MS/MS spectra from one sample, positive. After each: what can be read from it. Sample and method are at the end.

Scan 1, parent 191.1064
59.894: 4
64.945: 3
67.055: 3 (C5H7+)
79.054: 5 (C6H7+)
81.070: 4 (C6H9+)
91.054: 5 (C7H7+)
93.070: 14 (C7H9+ (C5H6O2 lost))
107.049: 5 (C7H7O+ (C5H8O lost))
107.085: 6 (C8H11+ (C4H4O2 lost))
111.044: 4 (C6H7O2+ (C6H8 lost))
121.101: 15 (C9H13+ (C3H2O2 lost))
131.086: 27 (C10H11+ (C2H4O2 lost))
135.117: 8 (C10H15+ (C2O2 lost))
145.101: 33 (C11H13+ (CH2O2 lost))
155.086: 5 (C12H11+ (2 H2O lost))
157.809: 4
163.076: 6 (C10H11O2+ (C2H4 lost))
163.112: 48 (C11H15O+ (CO lost))
173.096: 31 (C12H13O+ (H2O lost))
191.107: 100 (C12H15O2+ precursor)
ID: Ion formula C12H15O2+; adduct and structure open. Estimated probability 1.00. RT 3.5 min.

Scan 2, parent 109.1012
53.039: 3
55.055: 7 (C4H7+ (C4H6 lost))
65.039: 1
67.055: 100 (C5H7+ (C3H6 lost))
69.070: 3
79.054: 12 (C6H7+ (C2H6 lost))
81.034: 1
81.070: 34 (C6H9+ (C2H4 lost))
82.020: 1
83.061: 3
86.006: 1
87.004: 11
93.045: 2
94.041: 1
107.086: 2
109.101: 87 (C8H13+ precursor)
ID: Ion formula C8H13+; adduct and structure open. Estimated probability 1.00. RT 3.5 min.

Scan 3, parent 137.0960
55.055: 9 (C4H7+ (C5H6O lost))
67.055: 65 (C5H7+ (C4H6O lost))
69.034: 2
69.070: 4 (C5H9+ (C4H4O lost))
79.054: 7 (C6H7+ (C3H6O lost))
81.070: 36 (C6H9+ (C3H4O lost))
91.054: 17 (C7H7+ (C2H6O lost))
93.070: 12 (C7H9+ (C2H4O lost))
95.049: 18 (C6H7O+ (C3H6 lost))
95.085: 34 (C7H11+ (C2H2O lost))
107.085: 6 (C8H11+ (CH2O lost))
109.065: 4 (C7H9O+ (C2H4 lost))
109.101: 60 (C8H13+ (CO lost))
110.105: 2
119.050: 2
119.086: 13 (C9H11+ (H2O lost))
122.036: 8
137.096: 100 (C9H13O+ precursor)
ID: Ion formula C9H13O+; adduct and structure open. Estimated probability 1.00. RT 3.5 min.

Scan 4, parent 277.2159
55.055: 9 (C4H7+)
67.055: 11 (C5H7+)
69.070: 12 (C5H9+)
79.054: 27 (C6H7+)
81.070: 34 (C6H9+)
83.086: 10 (C6H11+)
91.054: 8 (C7H7+)
91.910: 6
93.070: 44 (C7H9+)
95.086: 25 (C7H11+)
105.070: 8 (C8H9+)
107.085: 35 (C8H11+)
109.101: 7 (C8H13+)
119.085: 10 (C9H11+)
121.101: 56 (C9H13+)
133.101: 12 (C10H13+)
135.117: 56 (C10H15+)
147.117: 9 (C11H15+)
149.095: 6 (C10H13O+)
149.133: 22 (C11H17+)
159.117: 6 (C12H15+)
277.215: 100 (C18H29O2+ precursor)
ID: Ion formula C18H29O2+; adduct and structure open. Likely class: Fatty Acyls. Estimated probability 1.00. RT 3.5 min.

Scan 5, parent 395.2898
53.992: 18
67.055: 27 (C5H7+)
72.081: 38 (C4H10N+)
165.190: 26
271.172: 27
282.046: 26
342.245: 31
359.268: 39 (C22H35N2O2+ (2 H2O lost))
377.231: 49
377.280: 100 (C22H37N2O3+ (H2O lost))
395.289: 48 (C22H39N2O4+ precursor)
ID: Ion formula C22H39N2O4+; adduct and structure open. Estimated probability 0.93. RT 3.4 min.
Ranked candidates for C22H38N2O4 [M+H]+: COCC(=O)NC1CCC2(C)CCC(C(C)C(=O)N3CCCC3)C(O)C2C1C: 0.17; COCCNC(=O)C(C)C1CCC2(C)CCC(NC(=O)C3CC3)C(C)C2C1O: 0.11; CC(C)(N)CNC(O)CC1CCC2(CC1)OOC1(O2)C2CC3CC(C2)CC1C3: 0.09; other: 0.63

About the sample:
Organism: Mus musculus
Instrument: Q Exactive
Study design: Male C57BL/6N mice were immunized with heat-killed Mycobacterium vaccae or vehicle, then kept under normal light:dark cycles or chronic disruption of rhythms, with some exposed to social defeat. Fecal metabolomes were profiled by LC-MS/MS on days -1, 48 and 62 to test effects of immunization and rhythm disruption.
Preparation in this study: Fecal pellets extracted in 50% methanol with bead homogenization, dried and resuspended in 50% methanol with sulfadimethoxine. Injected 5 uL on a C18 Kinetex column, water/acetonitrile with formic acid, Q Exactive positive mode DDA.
Material: feces
Social defeat: SD
Setting: normal light:dark cycle
Time: day 48
Treatment: vehicle (borate-buffered saline)
Latitude and longitude as deposited: 40.10 N, 107.25 W
Strain: C57BL/6N
Method: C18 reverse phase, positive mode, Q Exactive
Study: ONR Primary - Stool
Accession: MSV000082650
